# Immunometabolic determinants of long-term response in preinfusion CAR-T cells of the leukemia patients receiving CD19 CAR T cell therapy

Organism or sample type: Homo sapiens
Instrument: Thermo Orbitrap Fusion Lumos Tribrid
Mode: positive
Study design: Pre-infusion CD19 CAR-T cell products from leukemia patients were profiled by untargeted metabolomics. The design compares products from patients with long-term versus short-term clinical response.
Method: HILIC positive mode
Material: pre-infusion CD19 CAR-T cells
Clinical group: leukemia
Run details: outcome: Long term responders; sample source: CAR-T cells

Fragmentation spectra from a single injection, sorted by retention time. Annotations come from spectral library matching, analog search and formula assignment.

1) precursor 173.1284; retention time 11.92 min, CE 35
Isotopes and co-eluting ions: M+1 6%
Dominant [above 60% of base peak]: [173.1285 [C8H17N2O2+ precursor]]
Major [25-60%]: [87.0440 [C4H7O2+ (C4H10N2 lost)] 112.0756 [C6H10NO+ (C2H7NO lost)] 113.1072 [C6H13N2+ (C2H4O2 lost)] 130.0863 [C6H12NO2+ (C2H5N lost)] 131.1179 [C6H15N2O+ (C2H2O lost)]]
Minor [5-25%]: [56.0495 [C3H6N+ (C5H11NO2 lost)] 70.0650 [C4H8N+ (C4H9NO2 lost)] 84.0807 [C5H10N+ (C3H7NO2 lost)] 88.0756 [C4H10NO+ (C4H7NO lost)]]
Trace [below 5%]: [58.0651 [C3H8N+ (C5H9NO2 lost)] 72.0444 [C3H6NO+ (C5H11NO lost)] 86.0600 [C4H8NO+ (C4H9NO lost)] 87.0915 [C4H11N2+ (C4H6O2 lost)] 90.9032 127.0865 [C6H11N2O+ (C2H6O lost)] 145.1340 [C7H17N2O+ (CO lost)]]
-> Ion formula C8H17N2O2+; adduct and structure open. (p = 1.00)

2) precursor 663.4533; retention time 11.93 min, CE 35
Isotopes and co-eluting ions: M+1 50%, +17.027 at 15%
Dominant [above 60% of base peak]: [495.2665 [C30H40O4P+ (C12H24 lost)] 607.3917 [C38H56O4P+ (C4H8 lost)]]
Major [25-60%]: [327.0785 383.1412 [C22H24O4P+] 439.2036 [C26H32O4P+] 551.3292 [C34H48O4P+ (C8H16 lost)] 663.4545 [C42H64O4P+ precursor]]
Minor [5-25%]: [251.0469]
-> [M+H]+ of C42H63O4P. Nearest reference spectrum Tris(2,4-di-tert-butylphenyl)phosphate, CC(C)(C)c1ccc(OP(=O)(Oc2ccc(C(C)(C)C)cc2C(C)(C)C)Oc2ccc(C(C)(C)C)cc2C(C)(C)C)c(C(C)(C)C)c1; the fit is partial, so an isomer is as likely. Class: Organic acids and derivatives > Organic phosphoric acids and derivatives.

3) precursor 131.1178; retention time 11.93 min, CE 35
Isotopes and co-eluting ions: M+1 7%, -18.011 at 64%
Dominant [above 60% of base peak]: [131.1179 [C6H15N2O+ precursor]]
Minor [5-25%]: [70.0650 [C4H8N+ (C2H7NO lost)] 88.0756 [C4H10NO+ (C2H5N lost)]]
Trace [below 5%]: [56.0494 [C3H6N+ (C3H9NO lost)] 58.0650 [C3H8N+ (C3H7NO lost)] 72.0443 72.0807 84.0681 84.0807 [C5H10N+ (CH5NO lost)] 85.0759 86.0600 87.0916 100.0756 113.0709 113.1073 [C6H13N2+ (H2O lost)] 129.1022]
-> C6H14N2O, [M+H]+: 1-Piperazineethanol or an isomer (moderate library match). OCCN1CCNCC1 Co-elutes with 1, which gives this ion as a fragment: possibly formed in the source.

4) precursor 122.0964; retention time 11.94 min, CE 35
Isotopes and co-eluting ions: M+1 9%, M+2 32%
Dominant [above 60% of base peak]: [122.0965 [C8H12N+ precursor]]
Minor [5-25%]: [79.0542 [C6H7+ (C2H5N lost)]]
Trace [below 5%]: [53.0386 [C4H5+ (C4H7N lost)] 80.0495 [C5H6N+ (C3H6 lost)] 81.0446 81.0698 [C6H9+ (C2H3N lost)] 94.0651 [C6H8N+ (C2H4 lost)] 95.0492 105.0447 106.0652 [C7H8N+ (CH4 lost)] 107.0730 [C7H9N+•] 120.0809]
-> Likely formula C8H11N ([M+H]+, ion C8H12N+). (p = 0.98).
Possible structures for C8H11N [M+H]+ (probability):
  2,4,6-Trimethylpyridine, Cc1cc(C)nc(C)c1, p=0.41
  2,3,6-trimethylpyridine, Cc1ccc(C)c(C)n1, p=0.06
  other, p=0.53

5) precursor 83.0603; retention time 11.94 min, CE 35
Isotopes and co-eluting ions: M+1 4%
Dominant [above 60% of base peak]: [83.0604 [C4H7N2+ precursor]]
Minor [5-25%]: [56.0495 [C3H6N+ (HCN lost)]]
Trace [below 5%]: [62.9959 72.0392 78.0090]
-> Likely formula C4H6N2 ([M+H]+, ion C4H7N2+). (p = 0.98).
Possible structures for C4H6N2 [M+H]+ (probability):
  Fomepizole, Cc1cn[nH]c1, p=0.24
  1-Methylimidazole, Cn1ccnc1, p=0.09
  N-methylpyrazole, Cn1cccn1, p=0.04
  other, p=0.63

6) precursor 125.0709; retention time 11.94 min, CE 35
Dominant [above 60% of base peak]: [125.0710 [C6H9N2O+ precursor]]
Major [25-60%]: [107.0604 [C6H7N2+ (H2O lost)]]
Minor [5-25%]: [53.0386 [C4H5+ (C2H4N2O lost)] 56.0494 [C3H6N+ (C3H3NO lost)] 57.0699 [C4H9+ (C2N2O lost)] 69.0446 [C3H5N2+ (C3H4O lost)] 80.0494 [C5H6N+ (CH3NO lost)] 81.0464 82.0498 82.0526 83.0602 [C4H7N2+ (C2H2O lost)] 84.0445 [C4H6NO+ (C2H3N lost)] 96.0683 97.0413 97.0760 [C5H9N2+ (CO lost)] 98.0448 109.0760 110.0838]
Trace [below 5%]: [70.0650 [C4H8N+ (C2HNO lost)] 79.0308 95.0604 [C5H7N2+ (CH2O lost)] 108.0443 [C6H6NO+ (NH3 lost)]]
-> Likely formula C6H8N2O ([M+H]+, ion C6H9N2O+). (p = 0.93).
Possible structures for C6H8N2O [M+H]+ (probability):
  2,4-diaminophenol, Nc1ccc(O)c(N)c1, p=0.15
  other, p=0.85

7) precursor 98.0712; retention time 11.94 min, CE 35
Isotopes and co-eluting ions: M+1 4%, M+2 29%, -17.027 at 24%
Dominant [above 60% of base peak]: [54.0338 [C3H4N+ (CH4N2 lost)] 81.0447 [C4H5N2+ (NH3 lost)] 98.0713 [C4H8N3+ precursor]]
Major [25-60%]: [57.0447 [C2H5N2+ (C2H3N lost)]]
Trace [below 5%]: [52.9597 55.0542 56.0495 [C3H6N+ (CH2N2 lost)] 69.9215 70.0650 81.0702]
-> Ion formula C4H8N3+; adduct and structure open. (p = 1.00)

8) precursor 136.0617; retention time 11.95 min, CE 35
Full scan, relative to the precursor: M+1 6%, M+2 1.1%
Dominant [above 60% of base peak]: [136.0618 [C5H6N5+ precursor]]
Minor [5-25%]: [119.0353 [C5H3N4+ (NH3 lost)]]
Trace [below 5%]: [67.0290 [C3H3N2+ (C2H3N3 lost)] 92.0243 [C4H2N3+ (CH4N2 lost)] 94.0399 [C4H4N3+ (CH2N2 lost)] 109.0509 [C4H5N4+ (HCN lost)]]
-> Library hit: Adenine; C5H5N5; [M+H]+; Nc1ncnc2[nH]cnc12. Belongs to Organoheterocyclic compounds / Imidazopyrimidines.

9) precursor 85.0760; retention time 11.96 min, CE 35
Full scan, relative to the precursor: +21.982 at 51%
Dominant [above 60% of base peak]: [85.0759 [C4H9N2+ precursor]]
Minor [5-25%]: [51.9399 56.0494 [C3H6N+ (CH3N lost)] 68.0493 [C4H6N+ (NH3 lost)]]
-> Ion formula C4H9N2+; adduct and structure open. May be an in-source fragment. (p = 0.99)

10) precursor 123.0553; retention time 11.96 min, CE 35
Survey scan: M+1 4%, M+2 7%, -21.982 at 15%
Dominant [above 60% of base peak]: [123.0554 [C6H7N2O+ precursor]]
Major [25-60%]: [80.0494 [C5H6N+ (HNCO lost)]]
Minor [5-25%]: [53.0385 [C4H5+ (C2H2N2O lost)] 96.0443 [C5H6NO+ (HCN lost)]]
Trace [below 5%]: [78.0337 [C5H4N+ (CH3NO lost)] 106.0732]
-> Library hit: Nicotinamide; C6H6N2O; [M+H]+; NC(=O)c1cccnc1. Ambiguous: Isonicotinamide (NC(=O)c1ccncc1) fits too. Compound class: Organoheterocyclic compounds / Pyridines and derivatives.

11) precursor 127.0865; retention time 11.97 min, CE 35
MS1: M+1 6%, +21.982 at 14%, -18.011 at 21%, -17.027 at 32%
Dominant [above 60% of base peak]: [127.0866 [C6H11N2O+ precursor]]
Minor [5-25%]: [56.0494 [C3H6N+ (C3H5NO lost)] 70.0650 [C4H8N+ (C2H3NO lost)] 98.0600 [C5H8NO+ (CH3N lost)] 99.0916 [C5H11N2+ (CO lost)]]
Trace [below 5%]: [55.0543 [C4H7+ (C2H4N2O lost)] 58.0651 [C3H8N+ (C3H3NO lost)] 69.0446 [C3H5N2+ (C3H6O lost)] 72.0441 [C3H6NO+ (C3H5N lost)] 81.0446 [C4H5N2+ (C2H6O lost)] 82.0651 [C5H8N+ (CH3NO lost)] 83.0602 [C4H7N2+ (C2H4O lost)] 85.0758 [C4H9N2+ (C2H2O lost)] 86.0600 [C4H8NO+ (C2H3N lost)] 89.0453 97.0759 [C5H9N2+ (CH2O lost)] 99.0552 [C4H7N2O+ (C2H4 lost)] 100.0757 [C5H10NO+ (HCN lost)] 102.9991 105.0188 109.0761 [C6H9N2+ (H2O lost)]]
-> Ion formula C6H11N2O+; adduct and structure open. May be an in-source fragment. (p = 1.00)

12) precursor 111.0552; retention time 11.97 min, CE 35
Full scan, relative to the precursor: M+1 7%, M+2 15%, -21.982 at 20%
Dominant [above 60% of base peak]: [111.0552 [C5H7N2O+ precursor]]
Major [25-60%]: [83.0602 [C4H7N2+ (CO lost)]]
Minor [5-25%]: [56.0494 [C3H6N+ (C2HNO lost)] 69.0446 [C3H5N2+ (C2H2O lost)] 70.0650 82.0525 93.0447 [C5H5N2+ (H2O lost)]]
Trace [below 5%]: [70.0287 [C3H4NO+ (C2H3N lost)] 81.0447 [C4H5N2+ (CH2O lost)] 94.0289 [C5H4NO+ (NH3 lost)] 96.0678 98.1143]
-> Likely formula C5H6N2O ([M+H]+, ion C5H7N2O+). (p = 0.97).
Possible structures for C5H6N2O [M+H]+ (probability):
  1-(1H-imidazol-5-yl)ethanone, CC(=O)c1cnc[nH]1, p=0.06
  4-methylpyrimidin-2-ol, Cc1ccnc(=O)[nH]1, p=0.04
  4-amino-1H-pyridin-2-one, Nc1cc[nH]c(=O)c1, p=0.03
  1,2-diazabicyclo[3.2.0]hept-3-en-6-one, O=C1CN2NC=CC12, p=0.03
  other, p=0.84

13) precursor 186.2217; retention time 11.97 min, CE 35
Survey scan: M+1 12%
Dominant [above 60% of base peak]: [186.2219 [C12H28N+ precursor]]
Minor [5-25%]: [57.0698 [C4H9+ (C8H19N lost)] 130.1590 [C8H20N+ (C4H8 lost)]]
Trace [below 5%]: [74.0963 [C4H12N+ (C8H16 lost)] 128.1434 [C8H18N+ (C4H10 lost)]]
-> Ion formula C12H28N+; adduct and structure open. Class: Organonitrogen compounds. (p = 1.00)

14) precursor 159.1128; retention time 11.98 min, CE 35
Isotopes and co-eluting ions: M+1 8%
Dominant [above 60% of base peak]: [131.1179 [C6H15N2O+ (CO lost)]]
Minor [5-25%]: [70.0650 [C4H8N+ (C3H7NO2 lost)] 88.0756 [C4H10NO+ (C3H5NO lost)] 159.1128 [C7H15N2O2+ precursor]]
Trace [below 5%]: [98.0600 [C5H8NO+ (C2H7NO lost)] 113.1072 [C6H13N2+ (CH2O2 lost)]]
-> Ion formula C7H15N2O2+; adduct and structure open. Class: Diazinanes. (p = 1.00)

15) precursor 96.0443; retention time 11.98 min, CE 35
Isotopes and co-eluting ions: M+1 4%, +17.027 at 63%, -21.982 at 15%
Dominant [above 60% of base peak]: [96.0444 [C5H6NO+ precursor]]
Trace [below 5%]: [51.0230 [C4H3+ (CH3NO lost)] 68.0494 [C4H6N+ (CO lost)] 69.0447 70.0698 78.0338 [C5H4N+ (H2O lost)]]
-> Ion formula C5H6NO+; adduct and structure open. May be an in-source fragment. (p = 1.00)

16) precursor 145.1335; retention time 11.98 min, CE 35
Dominant [above 60% of base peak]: [145.1336 [C7H17N2O+ precursor]]
Major [25-60%]: [88.0756 [C4H10NO+ (C3H7N lost)] 117.1021 [C5H13N2O+ (C2H4 lost)]]
Minor [5-25%]: [56.0494 [C3H6N+ (C4H11NO lost)] 58.0650 [C3H8N+ (C4H9NO lost)] 62.9289 70.0650 [C4H8N+ (C3H9NO lost)] 74.0599 [C3H8NO+ (C4H9N lost)] 85.0760 [C4H9N2+ (C3H8O lost)] 86.0599 [C4H8NO+ (C3H9N lost)] 99.0916 [C5H11N2+ (C2H6O lost)] 100.0755 [C5H10NO+ (C2H7N lost)] 103.9556 121.9661 127.0866 143.1179]
Trace [below 5%]: [72.0443 [C3H6NO+ (C4H11N lost)] 84.0806 [C5H10N+ (C2H7NO lost)] 91.0542 97.0759 [C5H9N2+ (C2H8O lost)] 98.0837 101.1072 [C5H13N2+ (C2H4O lost)] 105.0701 116.0706 128.0700]
-> Likely formula C7H16N2O ([M+H]+, ion C7H17N2O+). (p = 0.99).
Possible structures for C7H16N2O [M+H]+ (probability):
  2-(4-methylpiperazin-1-yl)ethanol, CN1CCN(CCO)CC1, p=0.50
  2-(1,4-diazepan-1-yl)ethanol, OCCN1CCCNCC1, p=0.09
  other, p=0.41

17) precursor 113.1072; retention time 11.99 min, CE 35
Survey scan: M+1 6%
Dominant [above 60% of base peak]: [113.1073 [C6H13N2+ precursor]]
Trace [below 5%]: [56.0494 [C3H6N+ (C3H7N lost)] 58.0651 [C3H8N+ (C3H5N lost)] 68.0494 69.0446 70.0650 [C4H8N+ (C2H5N lost)] 71.0603 84.0681 84.0807 [C5H10N+ (CH3N lost)] 85.0759 95.0602]
-> C6H12N2, [M+H]+: 1,4-Diazabicyclo[2.2.2]octane or an isomer (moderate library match). C1CN2CCN1CC2

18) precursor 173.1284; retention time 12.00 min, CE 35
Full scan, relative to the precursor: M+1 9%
Dominant [above 60% of base peak]: [173.1285 [C8H17N2O2+ precursor]]
Major [25-60%]: [87.0440 [C4H7O2+ (C4H10N2 lost)] 112.0756 [C6H10NO+ (C2H7NO lost)] 113.1072 [C6H13N2+ (C2H4O2 lost)] 130.0862 [C6H12NO2+ (C2H5N lost)] 131.1178 [C6H15N2O+ (C2H2O lost)]]
Minor [5-25%]: [56.0494 [C3H6N+ (C5H11NO2 lost)] 70.0650 [C4H8N+ (C4H9NO2 lost)] 84.0807 [C5H10N+ (C3H7NO2 lost)] 88.0756 [C4H10NO+ (C4H7NO lost)]]
Trace [below 5%]: [53.0247 58.0650 [C3H8N+ (C5H9NO2 lost)] 61.0230 70.9361 72.0443 [C3H6NO+ (C5H11NO lost)] 84.0682 86.0600 [C4H8NO+ (C4H9NO lost)] 87.0917 [C4H11N2+ (C4H6O2 lost)] 90.9031 99.0917 [C5H11N2+ (C3H6O2 lost)] 145.1337 [C7H17N2O+ (CO lost)]]
-> Ion formula C8H17N2O2+; adduct and structure open. (p = 1.00)

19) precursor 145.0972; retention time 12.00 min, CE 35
Dominant [above 60% of base peak]: [70.0650 [C4H8N+ (C2H5NO2 lost)] 88.0756 [C4H10NO+ (C2H3NO lost)] 99.0916 [C5H11N2+ (CH2O2 lost)] 117.1022 [C5H13N2O+ (CO lost)]]
Major [25-60%]: [58.0651 [C3H8N+ (C3H5NO2 lost)] 62.9290 100.0757 [C5H10NO+ (CH3NO lost)] 121.9661 127.0866 [C6H11N2O+ (H2O lost)] 143.1179 145.0973 [C6H13N2O2+ precursor]]
Minor [5-25%]: [56.0494 [C3H6N+ (C3H7NO2 lost)] 72.0443 [C3H6NO+ (C3H7NO lost)] 74.0600 [C3H8NO+ (C3H5NO lost)] 84.0807 [C5H10N+ (CH3NO2 lost)] 85.0759 [C4H9N2+ (C2H4O2 lost)] 86.0600 [C4H8NO+ (C2H5NO lost)] 98.0838 103.9555]
Trace [below 5%]: [101.1072 [C5H13N2+ (CO2 lost)] 102.0546 [C4H8NO2+ (C2H5N lost)]]
-> Likely formula C6H12N2O2 ([M+H]+, ion C6H13N2O2+). Class: Carboxylic acids and derivatives. (p = 0.97).
Possible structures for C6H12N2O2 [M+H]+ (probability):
  1-(2-hydroxyethyl)piperazin-2-one, O=C1CNCCN1CCO, p=0.34
  4-(2-hydroxyethyl)piperazin-2-one, O=C1CN(CCO)CCN1, p=0.10
  other, p=0.56

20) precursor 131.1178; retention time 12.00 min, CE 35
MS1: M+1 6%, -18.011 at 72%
Dominant [above 60% of base peak]: [131.1180 [C6H15N2O+ precursor]]
Minor [5-25%]: [70.0651 [C4H8N+ (C2H7NO lost)] 84.0808 [C5H10N+ (CH5NO lost)] 88.0757 [C4H10NO+ (C2H5N lost)]]
Trace [below 5%]: [56.0494 [C3H6N+ (C3H9NO lost)] 58.0651 [C3H8N+ (C3H7NO lost)] 72.0443 74.0600 84.0682 85.0761 86.0601 87.0916 113.0709 113.1073 [C6H13N2+ (H2O lost)] 129.1024]
-> C6H14N2O, [M+H]+: 1-Piperazineethanol or an isomer (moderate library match). OCCN1CCNCC1 Co-elutes with 14, which gives this ion as a fragment: possibly formed in the source.

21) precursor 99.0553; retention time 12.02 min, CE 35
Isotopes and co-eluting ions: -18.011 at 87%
Dominant [above 60% of base peak]: [99.0553 [C4H7N2O+ precursor]]
Major [25-60%]: [71.0603 [C3H7N2+ (CO lost)]]
Minor [5-25%]: [54.0339 [C3H4N+ (CH3NO lost)] 56.0495 [C3H6N+ (HNCO lost)] 58.0287 [C2H4NO+ (C2H3N lost)] 81.0446 [C4H5N2+ (H2O lost)] 82.0289 [C4H4NO+ (NH3 lost)] 82.0651]
Trace [below 5%]: [67.8919 70.0650]
-> Ion formula C4H7N2O+; adduct and structure open. (p = 1.00)

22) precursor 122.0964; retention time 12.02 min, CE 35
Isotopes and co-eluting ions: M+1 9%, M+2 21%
Dominant [above 60% of base peak]: [122.0965 [C8H12N+ precursor]]
Minor [5-25%]: [79.0542 [C6H7+ (C2H5N lost)]]
Trace [below 5%]: [53.0386 [C4H5+ (C4H7N lost)] 66.0463 81.0446 81.0698 [C6H9+ (C2H3N lost)] 95.0491 106.0651 [C7H8N+ (CH4 lost)] 107.0730 [C7H9N+•]]
-> Likely formula C8H11N ([M+H]+, ion C8H12N+). Class: Pyridines and derivatives. (p = 0.99).
Possible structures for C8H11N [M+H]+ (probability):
  2,4,6-Trimethylpyridine, Cc1cc(C)nc(C)c1, p=0.41
  2,3,6-trimethylpyridine, Cc1ccc(C)c(C)n1, p=0.06
  other, p=0.53
